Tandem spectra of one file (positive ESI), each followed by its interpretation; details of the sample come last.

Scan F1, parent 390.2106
[149.023, 100.0] = C8H5O3+
[173.081, 43.4] = C8H13O4+
[373.186, 40.2] = C18H29O8+
[155.070, 15.1] = C8H11O3+
[167.034, 12.2] = C8H7O4+
[374.189, 9.4]
[111.044, 8.3] = C6H7O2+
[129.055, 5.2] = C6H9O3+
[125.096, 4.7]
[95.086, 4.6] = C7H11+
[174.087, 4.2]
[107.086, 4.1] = C8H11+
[150.027, 4.1]
[93.070, 4.0] = C7H9+
[109.102, 4.0] = C8H13+
[101.060, 3.9]
[99.046, 3.9]
[109.065, 3.9]
[83.050, 3.6]
[227.131, 3.5]
[95.050, 3.0]
[121.101, 3.0]
-> Ion C18H32NO8+, likely [M+NH4]+ of C18H28O8; structure open. Elutes at 4.4 min.

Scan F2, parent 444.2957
[99.044, 100.0] = C5H7O2+
[125.096, 88.6]
[93.070, 85.2] = C7H9+
[119.086, 85.2] = C9H11+
[107.086, 83.9] = C8H11+
[133.101, 57.4]
[95.086, 53.8] = C7H11+
[123.081, 50.2]
[81.070, 49.8] = C6H9+
[83.050, 43.9] = C5H7O+
[109.101, 42.8] = C8H13+
[109.065, 41.8] = C7H9O+
[121.101, 39.8]
[85.065, 39.6] = C5H9O+
[135.081, 39.3]
[105.070, 38.5] = C8H9+
[95.050, 37.4] = C6H7O+
[151.112, 37.4] = C10H15O+
[133.065, 37.2] = C9H9O+
[147.117, 36.8] = C11H15+
[149.096, 36.6]
[335.221, 36.0] = C20H31O4+
-> Ion C23H42NO7+, likely [M+NH4]+ of C23H38O7; structure open. Elutes at 4.4 min.

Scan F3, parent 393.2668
[125.096, 100.0]
[99.044, 68.1] = C5H7O2+
[123.081, 60.9]
[107.086, 59.1] = C8H11+
[127.112, 53.1] = C8H15O+
[109.065, 48.5] = C7H9O+
[149.025, 48.1]
[149.096, 47.0]
[121.101, 46.6]
[95.086, 46.0] = C7H11+
[93.070, 45.9] = C7H9+
[163.112, 45.1] = C11H15O+
[189.127, 41.2] = C13H17O+
[155.107, 41.1] = C9H15O2+
[133.101, 40.4]
[393.269, 39.6] = precursor
[85.065, 39.0] = C5H9O+
[119.086, 38.0] = C9H11+
[109.102, 34.8] = C8H13+
[147.117, 34.5] = C11H15+
[165.091, 34.4] = C10H13O2+
[205.125, 34.4] = C10H21O2S+
-> Precursor ion composition C20H41O5S+; no structure assigned. Elutes at 4.4 min.

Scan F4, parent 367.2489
[293.211, 100.0] = C18H29O3+
[125.096, 67.5]
[81.070, 50.4] = C6H9+
[95.087, 48.6]
[367.254, 42.6]
[107.086, 42.2] = C8H11+
[149.060, 41.8] = C9H9O2+
[99.044, 40.6] = C5H7O2+
[97.102, 37.6] = C7H13+
[109.102, 37.2] = C8H13+
[151.114, 35.8]
[275.200, 35.7] = C18H27O2+
[189.115, 35.2]
[123.081, 34.0]
[93.070, 33.2] = C7H9+
[99.081, 32.8] = C6H11O+
[141.091, 27.5] = C8H13O2+
[121.103, 26.4]
[133.101, 26.0]
[95.050, 24.8] = C6H7O+
[294.214, 24.5]
[79.055, 24.1] = C6H7+
-> Tentative composition C21H35O5+. Elutes at 4.9 min.

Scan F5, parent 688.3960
[227.131, 100.0] = C15H17NO+•
[184.073, 97.0] = C5H15NO4P+
[125.096, 75.2]
[107.086, 52.5] = C8H11+
[95.086, 44.3] = C7H11+
[109.101, 43.6] = C8H13+
[189.115, 40.3] = C12H15NO+•
[97.102, 39.0] = C7H13+
[81.071, 34.6] = C6H9+
[93.070, 32.8] = C7H9+
[133.101, 32.2]
[121.103, 29.2]
[149.096, 27.3]
[119.086, 26.9] = C9H11+
[135.080, 25.4]
[95.050, 24.1] = C6H7O+
[109.065, 24.0] = C7H9O+
[83.086, 22.7] = C6H11+
[151.112, 22.4] = C10H15O+
[163.112, 22.1] = C11H15O+
[153.091, 21.6]
[123.081, 21.3]
-> PC 30:9, C38H58NO8P, [M+H]+; phosphatidylcholine by its class-specific fragments. Elutes at 5.0 min.

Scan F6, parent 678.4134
[184.073, 100.0] = C5H15NO4P+
[125.096, 61.0]
[227.127, 51.0] = C12H19O4+
[107.086, 50.8] = C8H11+
[95.086, 46.9] = C7H11+
[109.101, 44.4] = C8H13+
[97.102, 35.6] = C7H13+
[81.070, 35.2] = C6H9+
[189.115, 33.3] = C12H15NO+•
[121.101, 32.0]
[93.071, 28.5]
[133.101, 25.5]
[119.086, 23.2] = C9H11+
[147.117, 21.0] = C11H15+
[135.081, 20.6]
[167.107, 20.4] = C10H15O2+
[111.081, 20.3] = C7H11O+
[105.070, 20.2] = C8H9+
[151.114, 20.0]
[263.241, 19.7]
[83.050, 19.7] = C5H7O+
[123.081, 19.6]
-> The ion is best explained as C37H61NO8P+. Elutes at 5.0 min.

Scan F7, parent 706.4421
[184.073, 100.0] = C5H15NO4P+
[125.096, 84.9]
[227.131, 83.5] = C15H17NO+•
[107.086, 77.4] = C8H11+
[95.086, 64.9] = C7H11+
[109.101, 62.6] = C8H13+
[189.115, 59.3] = C12H15NO+•
[97.102, 48.2] = C7H13+
[81.070, 46.9] = C6H9+
[121.101, 40.7]
[119.086, 38.9] = C9H11+
[93.070, 38.2] = C7H9+
[149.096, 36.6]
[83.086, 35.8] = C6H11+
[123.081, 35.5]
[147.117, 31.8] = C11H15+
[133.101, 31.7]
[145.101, 31.3] = C11H13+
[135.081, 31.2]
[137.132, 29.5] = C10H17+
[167.106, 28.9] = C10H15O2+
[105.070, 26.9] = C8H9+
-> Formula only (level 4): ion C39H65NO8P+; adduct uncertain. Elutes at 5.1 min.

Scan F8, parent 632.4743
[89.060, 100.0]
[133.086, 73.4]
[121.065, 30.3] = C8H9O+
[333.279, 28.5] = C22H37O2+
[177.112, 26.1]
[95.086, 23.2] = C7H11+
[165.091, 22.7] = C10H13O2+
[85.102, 20.9] = C6H13+
[81.071, 19.4] = C6H9+
[289.252, 17.5] = C20H33O+
[109.102, 17.3] = C8H13+
[93.070, 15.5] = C7H9+
[107.086, 15.2] = C8H11+
[141.091, 14.3] = C8H13O2+
[87.045, 14.1] = C4H7O2+
[121.103, 14.0]
[447.258, 12.2] = C22H39O9+
[119.086, 12.2] = C9H11+
[83.086, 12.1] = C6H11+
[149.096, 11.8]
[147.080, 11.8] = C10H11O+
[209.117, 11.2] = C12H17O3+
-> Ion C34H66NO9+, likely [M+NH4]+ of C34H62O9; structure open. Elutes at 5.7 min.

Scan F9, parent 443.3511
[443.346, 100.0]
[81.070, 11.3] = C6H9+
[95.086, 11.1] = C7H11+
[109.102, 7.8] = C8H13+
[425.340, 7.1]
[239.179, 7.0]
[133.101, 6.7]
[97.102, 6.3] = C7H13+
[121.101, 5.8]
[107.086, 5.7] = C8H11+
[379.336, 5.7]
[83.086, 5.7] = C6H11+
[147.117, 5.5] = C11H15+
[407.331, 5.3] = C29H43O+
[93.070, 4.9] = C7H9+
[127.077, 4.7]
[285.185, 4.6]
[183.117, 4.6]
[123.117, 4.5] = C9H15+
[145.101, 4.5] = C11H13+
[85.102, 4.5]
[185.133, 4.3] = C14H17+
-> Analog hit: cholestan-6-oxo-3,5-diol (LMST01010126) | CC(C)CCCC(C)C1CCC2C3CC(=O)C4(O)CC(O)CCC4(C)C3CCC12C | [M+H-H2O]+ | delta +42.0106 | +C2H2O. Ion formula C29H47O3+. Treat the relationship as a lead only. Elutes at 5.7 min.

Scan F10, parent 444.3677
[95.050, 100.0] = C6H7O+
[89.060, 54.6]
[153.091, 54.6]
[111.081, 51.2] = C7H11O+
[151.096, 42.9] = C6H15O4+
[347.316, 34.0] = C20H43O4+
[133.086, 18.9]
[95.086, 15.4] = C7H11+
[109.101, 13.7] = C8H13+
[85.102, 12.1] = C6H13+
[81.070, 12.1] = C6H9+
[93.070, 11.9] = C7H9+
[427.357, 10.9]
[348.319, 10.7]
[113.060, 10.5] = C6H9O2+
[97.065, 9.7] = C6H9O+
[135.081, 8.3]
[107.086, 7.4] = C8H11+
[83.086, 7.4] = C6H11+
[97.102, 6.4] = C7H13+
[96.054, 5.9]
[121.103, 5.8]
-> Tentative composition C25H50NO5+. Elutes at 5.9 min.

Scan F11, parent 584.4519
[153.091, 100.0]
[95.086, 79.0] = C7H11+
[81.070, 73.1] = C6H9+
[89.060, 55.8]
[149.098, 53.3]
[93.070, 52.4] = C7H9+
[167.107, 50.3] = C10H15O2+
[111.081, 47.6] = C7H11O+
[107.086, 47.1] = C8H11+
[103.087, 45.6]
[183.102, 45.0] = C10H15O3+
[209.120, 41.7] = C15H15N+•
[109.065, 41.3] = C7H9O+
[109.103, 41.3]
[121.101, 38.3]
[119.086, 35.9] = C9H11+
[123.081, 34.4]
[135.080, 33.5]
[133.086, 33.1]
[95.050, 32.5] = C6H7O+
[99.046, 32.5]
[125.096, 31.9]
-> Ion formula C33H62NO7+; adduct and structure open. Elutes at 5.9 min.

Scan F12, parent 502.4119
[313.273, 100.0] = C19H37O3+
[229.143, 94.5] = C12H21O4+
[467.373, 73.4] = C28H51O5+
[109.101, 71.6] = C8H13+
[173.117, 30.9] = C9H17O3+
[314.276, 30.1]
[95.086, 28.9] = C7H11+
[193.122, 28.8] = C12H17O2+
[468.376, 28.0]
[81.070, 20.7] = C6H9+
[83.086, 16.2] = C6H11+
[230.147, 14.7]
[155.107, 14.2] = C9H15O2+
[85.102, 11.6] = C6H13+
[89.060, 11.6]
[119.086, 10.7] = C9H11+
[93.071, 8.3]
[137.098, 7.7]
[111.082, 7.4]
[123.119, 7.4]
[110.106, 7.3]
[85.066, 7.1]
-> Tentative composition C28H56NO6+. Elutes at 6.0 min.

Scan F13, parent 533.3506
[363.172, 100.0] = C20H28O4P+
[419.235, 47.4] = C24H36O4P+
[307.110, 46.4] = C16H20O4P+
[89.060, 43.1]
[251.048, 38.3] = C12H12O4P+
[133.088, 21.5]
[475.306, 19.1]
[85.102, 8.2]
[177.115, 7.9]
[81.071, 7.3]
[85.077, 6.3]
[87.045, 6.1]
[311.365, 5.7]
[117.093, 5.7]
[243.756, 5.6]
[114.076, 5.6]
[97.103, 5.5]
[343.718, 5.4]
[217.848, 5.2]
[115.078, 4.8]
[394.955, 4.8]
[149.100, 4.6]
-> Ion formula C30H50N2O4P+; adduct and structure open. This ion alone may not settle the call. Elutes at 6.4 min.

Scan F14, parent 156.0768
[110.072, 100.0] = C5H8N3+
[98.048, 59.4]
[139.074, 41.7] = C6H9N3O+•
[114.066, 11.9] = C4H8N3O+
[87.056, 8.2] = C3H7N2O+
[97.076, 6.0] = C5H9N2+
[111.075, 5.9]
[102.092, 4.6]
[114.103, 4.4]
[111.092, 3.6]
[99.051, 3.3]
[140.078, 3.0]
[112.088, 2.7]
[156.077, 2.6] = precursor
[98.097, 2.5]
[138.102, 2.4]
[98.072, 2.0]
-> Ion C6H10N3O2+, likely [M+H]+ of C6H9N3O2; structure open. Elutes at 6.9 min.

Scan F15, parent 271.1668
[271.167, 100.0] = precursor
[230.140, 55.0] = C12H16N5+
[124.087, 41.6] = C6H10N3+
[148.087, 36.5] = C8H10N3+
[192.914, 22.1]
[189.114, 20.3] = C10H13N4+
[213.113, 19.4] = C12H13N4+
[84.960, 16.5]
[254.140, 14.1] = C14H16N5+
[248.900, 12.9]
[174.900, 11.4]
[220.909, 10.5]
[266.911, 10.3]
[210.921, 10.3]
[231.127, 9.1]
[149.071, 8.7]
[231.143, 7.1]
[172.089, 6.6]
[190.100, 6.2]
[238.919, 5.5]
[107.062, 5.4]
[220.886, 4.9]
-> Ion formula C14H19N6+; adduct and structure open. This ion alone may not settle the call. Elutes at 7.8 min.

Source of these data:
Listed for the study as a whole: Homo sapiens, environmental samples
Acquired on: Orbitrap (Q-Exactive)
Preparation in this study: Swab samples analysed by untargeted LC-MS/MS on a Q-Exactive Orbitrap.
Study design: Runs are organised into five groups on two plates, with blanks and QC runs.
Material: swab
Repository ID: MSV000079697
